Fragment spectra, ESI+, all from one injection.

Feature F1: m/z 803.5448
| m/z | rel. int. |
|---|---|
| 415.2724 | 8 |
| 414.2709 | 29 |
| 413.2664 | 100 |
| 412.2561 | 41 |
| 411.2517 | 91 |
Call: Ion formula C48H76NaO8+; adduct and structure open. Class: Steroids and steroid derivatives. Confidence 1.00. RT 479 s.

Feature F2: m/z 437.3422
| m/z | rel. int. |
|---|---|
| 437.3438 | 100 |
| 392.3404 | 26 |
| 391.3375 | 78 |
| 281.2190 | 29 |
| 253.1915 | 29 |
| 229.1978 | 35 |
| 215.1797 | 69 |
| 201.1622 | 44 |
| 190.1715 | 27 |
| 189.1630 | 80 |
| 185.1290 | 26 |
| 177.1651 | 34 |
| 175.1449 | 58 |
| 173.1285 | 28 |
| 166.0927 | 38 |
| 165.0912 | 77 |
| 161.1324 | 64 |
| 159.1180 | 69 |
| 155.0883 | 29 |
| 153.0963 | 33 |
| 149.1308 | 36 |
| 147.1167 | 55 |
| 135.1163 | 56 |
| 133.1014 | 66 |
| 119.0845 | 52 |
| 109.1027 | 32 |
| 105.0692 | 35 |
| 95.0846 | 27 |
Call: Ion formula C30H45O2+; adduct and structure open. Confidence 1.00. RT 563 s.
Fragment ions: 95.0846 C7H11+; 105.0692 C8H9+; 109.1027 C8H13+; 119.0845 C9H11+; 133.1014 C10H13+; 135.1163 C10H15+; 147.1167 C11H15+; 149.1308 C11H17+; 159.1180 C12H15+; 161.1324 C12H17+; 165.0912 C10H13O2+; 177.1651 C13H21+; 189.1630 C14H21+; 201.1622 C15H21+; 215.1797 C16H23+; 391.3375 C29H43+ (CH2O2 lost); 437.3438 C30H45O2+ precursor

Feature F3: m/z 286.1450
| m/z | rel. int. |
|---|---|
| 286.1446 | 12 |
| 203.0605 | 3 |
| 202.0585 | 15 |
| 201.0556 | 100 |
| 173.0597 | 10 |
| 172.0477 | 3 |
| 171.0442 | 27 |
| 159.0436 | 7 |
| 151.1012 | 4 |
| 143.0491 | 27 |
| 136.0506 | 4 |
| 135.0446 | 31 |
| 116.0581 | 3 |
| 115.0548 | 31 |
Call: Ion formula C17H20NO3+; adduct and structure open. Class: Benzodioxoles. Confidence 1.00. RT 458 s.
Fragment ions: 115.0548 C9H7+ (C8H13NO3 lost); 135.0446 C8H7O2+ (C9H13NO lost); 143.0491 C10H7O+ (C7H13NO2 lost); 159.0436 C10H7O2+ (C7H13NO lost); 171.0442 C11H7O2+ (C6H13NO lost); 173.0597 C11H9O2+ (C6H11NO lost); 201.0556 C12H9O3+ (C5H11N lost); 286.1446 C17H20NO3+ precursor

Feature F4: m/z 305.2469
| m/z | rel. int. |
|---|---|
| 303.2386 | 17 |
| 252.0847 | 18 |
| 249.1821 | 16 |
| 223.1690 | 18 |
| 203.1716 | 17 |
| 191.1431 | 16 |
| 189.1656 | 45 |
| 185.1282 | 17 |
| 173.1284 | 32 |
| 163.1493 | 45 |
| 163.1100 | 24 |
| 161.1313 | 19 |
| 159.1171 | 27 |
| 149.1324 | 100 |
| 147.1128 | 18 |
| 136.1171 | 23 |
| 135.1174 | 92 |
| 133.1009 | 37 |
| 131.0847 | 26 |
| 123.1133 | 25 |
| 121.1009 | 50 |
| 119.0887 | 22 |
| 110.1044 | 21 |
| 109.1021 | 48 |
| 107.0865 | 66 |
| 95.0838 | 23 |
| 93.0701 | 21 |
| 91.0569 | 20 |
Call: Ion formula C20H33O2+; adduct and structure open. Confidence 0.99. RT 571 s.
Fragment ions: 93.0701 C7H9+; 95.0838 C7H11+; 107.0865 C8H11+ (C12H22O2 lost); 109.1021 C8H13+ (C12H20O2 lost); 121.1009 C9H13+ (C11H20O2 lost); 131.0847 C10H11+ (C10H22O2 lost); 133.1009 C10H13+ (C10H20O2 lost); 135.1174 C10H15+ (C10H18O2 lost); 149.1324 C11H17+ (C9H16O2 lost); 159.1171 C12H15+ (C8H18O2 lost); 161.1313 C12H17+ (C8H16O2 lost); 163.1100 C11H15O+ (C9H18O lost); 163.1493 C12H19+ (C8H14O2 lost); 189.1656 C14H21+ (C6H12O2 lost); 191.1431 C13H19O+ (C7H14O lost); 223.1690 C14H23O2+ (C6H10 lost); 249.1821 C16H25O2+ (C4H8 lost)

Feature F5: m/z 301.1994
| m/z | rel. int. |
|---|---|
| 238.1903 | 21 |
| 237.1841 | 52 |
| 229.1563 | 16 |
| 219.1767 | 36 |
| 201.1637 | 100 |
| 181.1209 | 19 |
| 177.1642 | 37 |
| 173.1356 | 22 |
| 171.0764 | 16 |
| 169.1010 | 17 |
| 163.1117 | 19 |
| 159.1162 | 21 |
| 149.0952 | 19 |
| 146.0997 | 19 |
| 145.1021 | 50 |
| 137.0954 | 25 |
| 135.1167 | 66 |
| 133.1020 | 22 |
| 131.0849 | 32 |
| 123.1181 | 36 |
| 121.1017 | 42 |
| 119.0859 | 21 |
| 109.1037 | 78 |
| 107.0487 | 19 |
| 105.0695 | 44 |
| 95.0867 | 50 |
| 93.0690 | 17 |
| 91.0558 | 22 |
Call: Likely formula C16H28O5 ([M+H]+, ion C16H29O5+). Confidence 0.94. RT 397 s.
Fragment ions: 91.0558 C7H7+; 93.0690 C7H9+; 95.0867 C7H11+; 105.0695 C8H9+ (C8H20O5 lost); 107.0487 C7H7O+ (C9H22O4 lost); 119.0859 C9H11+ (C7H18O5 lost); 121.1017 C9H13+ (C7H16O5 lost); 123.1181 C9H15+ (C7H14O5 lost); 131.0849 C10H11+ (C6H18O5 lost); 133.1020 C10H13+ (C6H16O5 lost); 135.1167 C10H15+ (C6H14O5 lost); 137.0954 C9H13O+ (C7H16O4 lost); 145.1021 C11H13+ (C5H16O5 lost); 149.0952 C10H13O+ (C6H16O4 lost); 159.1162 C12H15+ (C4H14O5 lost); 163.1117 C11H15O+ (C5H14O4 lost); 169.1010 C13H13+ (C3H16O5 lost); 177.1642 C13H21+ (C3H8O5 lost); 181.1209 C11H17O2+ (C5H12O3 lost); 201.1637 C15H21+ (CH8O5 lost); 219.1767 C15H23O+ (CH6O4 lost); 229.1563 C16H21O+ (H8O4 lost); 237.1841 C15H25O2+ (CH2O2 + H2O lost)

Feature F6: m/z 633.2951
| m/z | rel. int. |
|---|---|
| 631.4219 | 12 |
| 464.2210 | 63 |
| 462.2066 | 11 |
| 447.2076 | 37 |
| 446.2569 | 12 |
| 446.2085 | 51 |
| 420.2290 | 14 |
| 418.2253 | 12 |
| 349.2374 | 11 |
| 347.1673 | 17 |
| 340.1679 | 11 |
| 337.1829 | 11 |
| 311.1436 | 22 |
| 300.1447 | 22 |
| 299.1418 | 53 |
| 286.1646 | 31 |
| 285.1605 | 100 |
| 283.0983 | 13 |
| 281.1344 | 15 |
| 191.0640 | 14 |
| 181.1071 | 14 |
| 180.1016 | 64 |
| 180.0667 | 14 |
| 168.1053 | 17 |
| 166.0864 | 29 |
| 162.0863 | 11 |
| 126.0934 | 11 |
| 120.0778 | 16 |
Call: Ion formula C34H41N4O8+; adduct and structure open. Class: Tetrapyrroles and derivatives. Confidence 0.92. RT 428 s.
Fragment ions: 120.0778 C3H10N3O2+; 162.0863 C5H12N3O3+; 166.0864 C9H12NO2+; 180.0667 C9H10NO3+; 180.1016 C10H14NO2+; 191.0640 C6H11N2O5+

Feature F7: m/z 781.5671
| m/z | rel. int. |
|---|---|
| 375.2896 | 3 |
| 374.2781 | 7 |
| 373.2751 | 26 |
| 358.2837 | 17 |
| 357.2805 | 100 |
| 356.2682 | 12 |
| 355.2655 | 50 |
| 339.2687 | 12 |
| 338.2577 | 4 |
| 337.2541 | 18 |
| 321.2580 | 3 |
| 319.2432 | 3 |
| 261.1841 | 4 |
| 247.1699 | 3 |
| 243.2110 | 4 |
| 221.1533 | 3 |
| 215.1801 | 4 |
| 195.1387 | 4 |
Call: Ion formula C48H77O8+; adduct and structure open. Class: Steroids and steroid derivatives. Confidence 0.98. RT 508 s.
Ranked candidates: 0.10 7alpha-hydroxy-3-oxo-5beta-cholan-24-oate, CC(CCC(=O)O)C1CCC2C3C(O)CC4CC(=O)CCC4(C)C3CCC12C as [2M+H]+; 0.05 CC(CCC(=O)O)C1CCC2C3C(O)CC4CC(OC(=O)CCC(C)C5CCC6C7C(O)CC8CC(O)CCC8(C)C7CC(=O)C56C)CCC4(C)C3CCC12C as [M+H]+; 0.04 12alpha-hydroxy-3-oxo-5beta-cholan-24-oate, CC(CCC(=O)O)C1CCC2C3CCC4CC(=O)CCC4(C)C3CC(O)C12C as [2M+H]+; 0.81 none of these
Fragment ions: 339.2687 C24H35O+; 355.2655 C24H35O2+; 357.2805 C24H37O2+; 373.2751 C24H37O3+

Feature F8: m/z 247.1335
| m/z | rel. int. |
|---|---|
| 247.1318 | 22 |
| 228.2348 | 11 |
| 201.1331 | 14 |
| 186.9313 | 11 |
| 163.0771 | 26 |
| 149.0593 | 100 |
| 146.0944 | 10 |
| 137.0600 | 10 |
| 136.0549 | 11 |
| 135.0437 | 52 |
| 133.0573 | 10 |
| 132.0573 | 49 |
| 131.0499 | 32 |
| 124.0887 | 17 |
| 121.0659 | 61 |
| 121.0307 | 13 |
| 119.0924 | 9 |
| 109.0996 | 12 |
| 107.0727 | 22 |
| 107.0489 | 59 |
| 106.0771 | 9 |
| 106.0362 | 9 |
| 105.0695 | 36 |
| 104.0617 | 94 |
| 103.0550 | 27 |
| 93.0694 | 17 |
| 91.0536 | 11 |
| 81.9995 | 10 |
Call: Ion formula C15H19O3+; adduct and structure open. Confidence 0.98. RT 408 s.
Fragment ions: 91.0536 C7H7+ (C8H12O3 lost); 93.0694 C7H9+ (C8H10O3 lost); 103.0550 C8H7+ (C7H12O3 lost); 105.0695 C8H9+ (C7H10O3 lost); 107.0489 C7H7O+ (C8H12O2 lost); 109.0996 C8H13+ (C7H6O3 lost); 121.0659 C8H9O+ (C7H10O2 lost); 131.0499 C9H7O+ (C6H12O2 lost); 135.0437 C8H7O2+ (C7H12O lost); 137.0600 C8H9O2+ (C7H10O lost); 149.0593 C9H9O2+ (C6H10O lost); 163.0771 C10H11O2+ (C5H8O lost); 247.1318 C15H19O3+ precursor

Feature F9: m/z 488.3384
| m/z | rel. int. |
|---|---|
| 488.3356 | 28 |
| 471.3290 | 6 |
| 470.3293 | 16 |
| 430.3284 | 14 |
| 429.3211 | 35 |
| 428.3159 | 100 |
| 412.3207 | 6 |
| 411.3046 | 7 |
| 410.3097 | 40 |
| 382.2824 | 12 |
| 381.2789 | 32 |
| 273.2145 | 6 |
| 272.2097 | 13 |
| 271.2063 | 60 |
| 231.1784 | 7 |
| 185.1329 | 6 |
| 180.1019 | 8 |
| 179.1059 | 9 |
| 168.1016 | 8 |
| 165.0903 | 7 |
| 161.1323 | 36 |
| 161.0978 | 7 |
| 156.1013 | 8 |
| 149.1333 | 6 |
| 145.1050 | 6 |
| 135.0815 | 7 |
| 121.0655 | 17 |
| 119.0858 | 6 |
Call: Likely formula C29H45NO5 ([M+H]+, ion C29H46NO5+). Confidence 0.95. RT 391 s.
Fragment ions: 119.0858 C9H11+; 121.0655 C8H9O+; 135.0815 C9H11O+; 149.1333 C11H17+; 156.1013 C8H14NO2+; 161.0978 C11H13O+; 161.1323 C12H17+; 165.0903 C10H13O2+; 168.1016 C9H14NO2+; 179.1059 C11H15O2+; 180.1019 C10H14NO2+; 185.1329 C14H17+; 271.2063 C19H27O+; 381.2789 C26H37O2+ (C3H9NO3 lost); 410.3097 C27H40NO2+ (C2H6O3 lost); 412.3207 C27H42NO2+ (C2H4O3 lost); 428.3159 C27H42NO3+ (C2H4O2 lost); 430.3284 C27H44NO3+ (C2H2O2 lost); 470.3293 C29H44NO4+ (H2O lost); 488.3356 C29H46NO5+ precursor

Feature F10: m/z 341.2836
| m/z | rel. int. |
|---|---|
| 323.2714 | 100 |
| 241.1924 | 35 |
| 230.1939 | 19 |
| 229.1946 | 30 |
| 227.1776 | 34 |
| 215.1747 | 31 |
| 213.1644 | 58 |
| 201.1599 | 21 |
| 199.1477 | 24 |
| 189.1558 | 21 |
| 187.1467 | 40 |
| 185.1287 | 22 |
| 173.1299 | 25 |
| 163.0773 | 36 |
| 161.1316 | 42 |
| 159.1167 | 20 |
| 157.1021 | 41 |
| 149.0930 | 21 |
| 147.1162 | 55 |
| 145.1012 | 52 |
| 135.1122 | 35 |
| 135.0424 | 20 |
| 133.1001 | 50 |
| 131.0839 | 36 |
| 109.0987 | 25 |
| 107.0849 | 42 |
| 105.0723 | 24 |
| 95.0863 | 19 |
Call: Ion formula C24H37O+; adduct and structure open. Confidence 1.00. RT 590 s.
Fragment ions: 95.0863 C7H11+; 107.0849 C8H11+; 131.0839 C10H11+; 133.1001 C10H13+; 145.1012 C11H13+ (C13H24O lost); 147.1162 C11H15+ (C13H22O lost); 157.1021 C12H13+ (C12H24O lost); 159.1167 C12H15+ (C12H22O lost); 161.1316 C12H17+ (C12H20O lost); 187.1467 C14H19+ (C10H18O lost); 199.1477 C15H19+ (C9H18O lost); 213.1644 C16H21+ (C8H16O lost); 227.1776 C17H23+ (C7H14O lost); 229.1946 C17H25+ (C7H12O lost); 241.1924 C18H25+ (C6H12O lost); 323.2714 C24H35+ (H2O lost)

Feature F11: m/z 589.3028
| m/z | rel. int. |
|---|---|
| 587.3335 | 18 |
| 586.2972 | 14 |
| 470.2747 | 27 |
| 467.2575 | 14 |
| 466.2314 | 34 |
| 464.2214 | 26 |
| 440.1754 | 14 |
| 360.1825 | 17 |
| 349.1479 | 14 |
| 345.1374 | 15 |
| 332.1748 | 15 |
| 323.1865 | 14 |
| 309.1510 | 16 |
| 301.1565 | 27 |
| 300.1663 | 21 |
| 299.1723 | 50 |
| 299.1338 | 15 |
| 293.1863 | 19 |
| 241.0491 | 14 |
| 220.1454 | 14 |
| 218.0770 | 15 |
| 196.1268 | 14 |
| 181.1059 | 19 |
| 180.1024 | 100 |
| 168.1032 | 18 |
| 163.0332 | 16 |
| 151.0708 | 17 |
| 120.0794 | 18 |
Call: Ion formula C33H41N4O6+; adduct and structure open. This ion alone may not settle the call. Confidence 0.94. RT 401 s.
Fragment ions: 120.0794 C8H10N+; 151.0708 C4H11N2O4+; 163.0332 C4H7N2O5+; 168.1032 C9H14NO2+; 180.1024 C10H14NO2+; 196.1268 C6H18N3O4+; 218.0770 C7H12N3O5+; 220.1454 C12H18N3O+; 299.1338 C12H19N4O5+; 332.1748 C21H22N3O+; 345.1374 C20H17N4O2+; 349.1479 C16H21N4O5+; 360.1825 C20H26NO5+; 466.2314 C26H32N3O5+ (C7H9NO lost); 470.2747 C30H36N3O2+ (C3H5NO4 lost)

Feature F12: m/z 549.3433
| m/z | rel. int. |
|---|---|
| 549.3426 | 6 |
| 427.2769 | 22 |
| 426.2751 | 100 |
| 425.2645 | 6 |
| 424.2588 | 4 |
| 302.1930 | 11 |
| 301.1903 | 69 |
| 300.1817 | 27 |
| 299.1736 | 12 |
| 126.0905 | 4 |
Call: Likely formula C32H44N4O4 ([M+H]+, ion C32H45N4O4+). Confidence 0.94. RT 368 s.
Fragment ions: 425.2645 C27H37O4+ (C5H8N4 lost); 549.3426 C32H45N4O4+ precursor

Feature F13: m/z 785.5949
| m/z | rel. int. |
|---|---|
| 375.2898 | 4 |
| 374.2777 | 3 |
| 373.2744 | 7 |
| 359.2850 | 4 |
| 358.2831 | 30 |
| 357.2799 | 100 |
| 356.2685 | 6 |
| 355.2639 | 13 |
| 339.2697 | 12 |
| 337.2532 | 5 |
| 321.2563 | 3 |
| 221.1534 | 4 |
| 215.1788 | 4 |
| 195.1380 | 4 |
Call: Ion formula C48H81O8+; adduct and structure open. Class: Steroids and steroid derivatives. Confidence 1.00. RT 509 s.
Ranked candidates for C24H40O4 [2M+H]+: 0.30 Deoxycholic acid, CC(CCC(=O)O)C1CCC2C3CCC4CC(O)CCC4(C)C3CC(O)C12C; 0.13 ChenoDeoxyCholic acid, CC(CCC(=O)O)C1CCC2C3C(O)CC4CC(O)CCC4(C)C3CCC12C; 0.05 Hyodeoxycholic acid, CC(CCC(=O)O)C1CCC2C3CC(O)C4CC(O)CCC4(C)C3CCC12C; 0.04 CC(CCC(=O)O)C1CCC2C3CCC4CC(O)CCC4(C)C3C(O)CC12C; 0.03 1beta,3alpha-Dihydroxy-5beta-cholan-24-oic Acid, CC(CCC(=O)O)C1CCC2C3CCC4CC(O)CC(O)C4(C)C3CCC12C; 0.45 none of these
Fragment ions: 195.1380 C12H19O2+; 215.1788 C16H23+; 221.1534 C14H21O2+; 337.2532 C24H33O+; 339.2697 C24H35O+; 355.2639 C24H35O2+; 357.2799 C24H37O2+; 373.2744 C24H37O3+; 375.2898 C24H39O3+

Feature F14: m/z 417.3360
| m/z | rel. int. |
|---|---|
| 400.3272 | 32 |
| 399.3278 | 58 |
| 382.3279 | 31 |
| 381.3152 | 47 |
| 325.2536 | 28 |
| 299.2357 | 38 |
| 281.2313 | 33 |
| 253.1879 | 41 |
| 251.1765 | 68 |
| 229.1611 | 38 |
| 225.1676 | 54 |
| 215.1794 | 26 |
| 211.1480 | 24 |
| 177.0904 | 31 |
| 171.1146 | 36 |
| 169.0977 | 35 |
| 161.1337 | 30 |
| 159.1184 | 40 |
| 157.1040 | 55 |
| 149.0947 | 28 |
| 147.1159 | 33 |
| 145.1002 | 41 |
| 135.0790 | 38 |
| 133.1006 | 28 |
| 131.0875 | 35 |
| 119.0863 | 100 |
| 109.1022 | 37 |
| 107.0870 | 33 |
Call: Ion formula C27H45O3+; adduct and structure open. Class: Steroids and steroid derivatives. Confidence 0.99. RT 494 s.
Ranked candidates: 0.11 Calcitriol, C=C1C(=CC=C2CCCC3(C)C2CCC3C(C)CCCC(C)(C)O)CC(O)CC1O as [M+H]+; 0.04 5beta-Bufol, CC(CCCC(C)(O)CO)C1CCC2C3C(O)CC4CC(O)CCC4(C)C3CC(O)C12C as [M+H-2H2O]+; 0.04 Secalciferol, C=C1CCC(O)CC1=CC=C1CCCC2(C)C1CCC2C(C)CCC(O)C(C)(C)O as [M+H]+; 0.81 none of these
Fragment ions: 107.0870 C8H11+; 109.1022 C8H13+; 119.0863 C9H11+; 133.1006 C10H13+; 135.0790 C9H11O+; 145.1002 C11H13+; 147.1159 C11H15+; 149.0947 C10H13O+; 159.1184 C12H15+; 161.1337 C12H17+; 177.0904 C11H13O2+; 211.1480 C16H19+; 215.1794 C16H23+; 229.1611 C16H21O+ (C11H24O2 lost); 299.2357 C21H31O+ (C6H14O2 lost); 381.3152 C27H41O+ (2 H2O lost); 399.3278 C27H43O2+ (H2O lost)

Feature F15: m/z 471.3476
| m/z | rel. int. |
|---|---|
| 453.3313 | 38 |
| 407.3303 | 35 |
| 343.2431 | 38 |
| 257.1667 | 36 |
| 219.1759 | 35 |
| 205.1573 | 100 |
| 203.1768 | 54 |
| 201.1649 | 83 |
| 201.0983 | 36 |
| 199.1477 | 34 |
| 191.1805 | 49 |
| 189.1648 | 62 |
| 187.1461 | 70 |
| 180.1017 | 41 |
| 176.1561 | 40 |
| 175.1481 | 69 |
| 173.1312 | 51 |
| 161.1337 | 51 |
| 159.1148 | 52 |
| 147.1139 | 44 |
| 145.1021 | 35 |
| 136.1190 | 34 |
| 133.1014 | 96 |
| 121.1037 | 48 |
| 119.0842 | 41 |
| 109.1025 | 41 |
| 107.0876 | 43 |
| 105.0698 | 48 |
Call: Ion formula C30H47O4+; adduct and structure open. Class: Prenol lipids. Confidence 1.00. RT 417 s.
Fragment ions: 105.0698 C8H9+; 109.1025 C8H13+; 119.0842 C9H11+; 133.1014 C10H13+; 145.1021 C11H13+; 159.1148 C12H15+; 161.1337 C12H17+; 173.1312 C13H17+; 175.1481 C13H19+; 187.1461 C14H19+; 189.1648 C14H21+; 191.1805 C14H23+; 199.1477 C15H19+; 201.1649 C15H21+; 203.1768 C15H23+; 205.1573 C14H21O+; 219.1759 C15H23O+; 407.3303 C29H43O+ (CH2O2 + H2O lost); 453.3313 C30H45O3+ (H2O lost)

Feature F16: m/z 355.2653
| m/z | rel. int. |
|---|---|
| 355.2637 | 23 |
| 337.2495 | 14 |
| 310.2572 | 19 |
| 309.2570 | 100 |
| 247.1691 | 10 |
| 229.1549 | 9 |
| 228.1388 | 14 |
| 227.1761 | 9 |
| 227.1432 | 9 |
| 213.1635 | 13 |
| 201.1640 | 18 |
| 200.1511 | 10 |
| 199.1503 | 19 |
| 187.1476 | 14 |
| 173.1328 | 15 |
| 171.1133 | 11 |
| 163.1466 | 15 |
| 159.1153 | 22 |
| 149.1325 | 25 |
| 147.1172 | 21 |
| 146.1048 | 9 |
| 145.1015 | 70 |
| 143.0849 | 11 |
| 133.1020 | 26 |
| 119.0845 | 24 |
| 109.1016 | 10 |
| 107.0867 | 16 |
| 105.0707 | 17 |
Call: Ion formula C24H35O2+; adduct and structure open. May be an in-source fragment. Confidence 1.00. RT 472 s.
Fragment ions: 105.0707 C8H9+; 107.0867 C8H11+; 109.1016 C8H13+; 119.0845 C9H11+; 133.1020 C10H13+; 143.0849 C11H11+; 145.1015 C11H13+; 147.1172 C11H15+; 149.1325 C11H17+; 159.1153 C12H15+ (C12H20O2 lost); 163.1466 C12H19+ (C12H16O2 lost); 173.1328 C13H17+ (C11H18O2 lost); 187.1476 C14H19+ (C10H16O2 lost); 199.1503 C15H19+ (C9H16O2 lost); 201.1640 C15H21+ (C9H14O2 lost); 213.1635 C16H21+ (C8H14O2 lost); 227.1432 C16H19O+ (C8H16O lost); 247.1691 C16H23O2+ (C8H12 lost); 309.2570 C23H33+ (CH2O2 lost); 337.2495 C24H33O+ (H2O lost); 355.2637 C24H35O2+ precursor

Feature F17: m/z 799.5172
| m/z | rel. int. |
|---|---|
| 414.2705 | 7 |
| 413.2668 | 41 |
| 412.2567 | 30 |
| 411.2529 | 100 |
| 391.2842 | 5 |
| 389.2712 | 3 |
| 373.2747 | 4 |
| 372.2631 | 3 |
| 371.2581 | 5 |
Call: Ion formula C48H72NaO8+; adduct and structure open. Confidence 0.99. RT 481 s.

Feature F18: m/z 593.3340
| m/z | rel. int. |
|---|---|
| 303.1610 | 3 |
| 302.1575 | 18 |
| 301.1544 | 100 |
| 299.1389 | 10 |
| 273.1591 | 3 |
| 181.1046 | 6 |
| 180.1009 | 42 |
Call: Ion formula C33H45N4O6+; adduct and structure open. Class: Tetrapyrroles and derivatives. Confidence 1.00. RT 578 s.
Fragment ions: 180.1009 C10H14NO2+; 299.1389 C17H19N2O3+; 301.1544 C17H21N2O3+

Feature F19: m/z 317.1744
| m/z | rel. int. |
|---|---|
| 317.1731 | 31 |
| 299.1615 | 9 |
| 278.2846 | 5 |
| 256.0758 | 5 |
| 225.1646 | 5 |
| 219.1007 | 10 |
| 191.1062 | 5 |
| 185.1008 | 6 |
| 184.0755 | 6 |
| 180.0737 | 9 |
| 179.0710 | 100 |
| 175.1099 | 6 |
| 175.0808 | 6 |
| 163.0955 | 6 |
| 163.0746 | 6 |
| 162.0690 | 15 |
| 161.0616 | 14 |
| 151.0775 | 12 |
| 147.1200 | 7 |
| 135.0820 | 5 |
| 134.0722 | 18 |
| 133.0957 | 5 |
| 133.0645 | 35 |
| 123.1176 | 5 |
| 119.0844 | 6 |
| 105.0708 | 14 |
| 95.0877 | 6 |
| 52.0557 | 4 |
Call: Ion formula C19H25O4+; adduct and structure open. Confidence 0.99. RT 462 s.
Fragment ions: 105.0708 C8H9+; 119.0844 C9H11+ (C10H14O4 lost); 123.1176 C9H15+ (C10H10O4 lost); 133.0645 C9H9O+ (C10H16O3 lost); 135.0820 C9H11O+ (C10H14O3 lost); 163.0955 C7H15O4+ (C12H10 lost); 175.1099 C12H15O+ (C7H10O3 lost); 179.0710 C10H11O3+ (C9H14O lost); 191.1062 C12H15O2+ (C7H10O2 lost); 219.1007 C13H15O3+ (C6H10O lost); 225.1646 C17H21+ (C2H4O4 lost); 299.1615 C19H23O3+ (H2O lost); 317.1731 C19H25O4+ precursor

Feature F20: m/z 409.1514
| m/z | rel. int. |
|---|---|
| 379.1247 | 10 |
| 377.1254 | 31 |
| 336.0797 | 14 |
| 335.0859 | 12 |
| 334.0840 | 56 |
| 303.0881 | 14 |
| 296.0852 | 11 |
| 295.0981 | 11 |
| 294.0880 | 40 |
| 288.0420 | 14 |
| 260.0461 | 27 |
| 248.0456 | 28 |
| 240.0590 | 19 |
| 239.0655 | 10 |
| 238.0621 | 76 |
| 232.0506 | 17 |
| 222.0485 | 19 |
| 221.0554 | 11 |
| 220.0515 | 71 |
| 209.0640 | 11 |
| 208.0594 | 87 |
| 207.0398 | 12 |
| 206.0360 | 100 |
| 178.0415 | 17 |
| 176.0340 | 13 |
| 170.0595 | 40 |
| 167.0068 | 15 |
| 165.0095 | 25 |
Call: [M+H]+ of C20H25ClN2O5: amlodipine, CCOC(=O)C1=C(COCCN)NC(C)=C(C(=O)OC)C1c1ccccc1Cl. Confidence 0.97. RT 359 s.
Ranked candidates for C20H25ClN2O5 [M+H]+: 0.97 amlodipine, CCOC(=O)C1=C(COCCN)NC(C)=C(C(=O)OC)C1c1ccccc1Cl; 0.03 none of these
Fragment ions: 165.0095 C9H6ClO+; 176.0340 C9H6NO3+; 178.0415 C10H9ClN+; 206.0360 C11H9ClNO+; 208.0594 C10H10NO4+; 220.0515 C12H11ClNO+ (C8H15NO4 lost); 232.0506 C13H11ClNO+ (C7H15NO4 lost); 238.0621 C12H13ClNO2+ (C8H13NO3 lost); 248.0456 C13H11ClNO2+ (C7H15NO3 lost); 260.0461 C14H11ClNO2+ (C6H15NO3 lost); 294.0880 C15H17ClNO3+ (C5H9NO2 lost); 295.0981 C18H16ClN2+ (C2H10O5 lost); 296.0852 C18H15ClNO+ (C2H11NO4 lost); 303.0881 C16H16ClN2O2+ (C4H10O3 lost); 334.0840 C17H17ClNO4+ (piece *C1=C(C(=O)OCC)C(c2ccccc2Cl)C(C(=O)OC)=C(C)N1); 377.1254 C19H22ClN2O4+ (CH4O lost)

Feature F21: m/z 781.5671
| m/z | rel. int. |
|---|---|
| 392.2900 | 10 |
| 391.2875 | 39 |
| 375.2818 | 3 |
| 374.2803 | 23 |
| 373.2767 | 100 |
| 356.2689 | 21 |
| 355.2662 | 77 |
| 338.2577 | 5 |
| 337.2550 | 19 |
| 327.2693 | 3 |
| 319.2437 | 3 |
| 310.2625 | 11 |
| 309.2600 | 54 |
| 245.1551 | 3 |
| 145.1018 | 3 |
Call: Ion formula C48H77O8+; adduct and structure open. Class: Steroids and steroid derivatives. Confidence 1.00. RT 473 s.
Fragment ions: 309.2600 C23H33+; 355.2662 C24H35O2+; 373.2767 C24H37O3+; 391.2875 C24H39O4+

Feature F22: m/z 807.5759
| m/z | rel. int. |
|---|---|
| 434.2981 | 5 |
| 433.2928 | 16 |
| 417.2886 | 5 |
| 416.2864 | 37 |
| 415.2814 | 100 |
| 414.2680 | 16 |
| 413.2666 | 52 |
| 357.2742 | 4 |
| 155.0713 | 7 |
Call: Ion formula C48H80NaO8+; adduct and structure open. Class: Steroids and steroid derivatives. Confidence 1.00. RT 513 s.
Fragment ions: 155.0713 C8H11O3+

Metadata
Species: Homo sapiens
MS platform: maXis
Study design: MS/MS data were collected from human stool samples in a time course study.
Material: stool
Method: maXis instrument, MS/MS
Title: Human Stool Study from Human Stool
Keywords: Human, Time Course, Stool
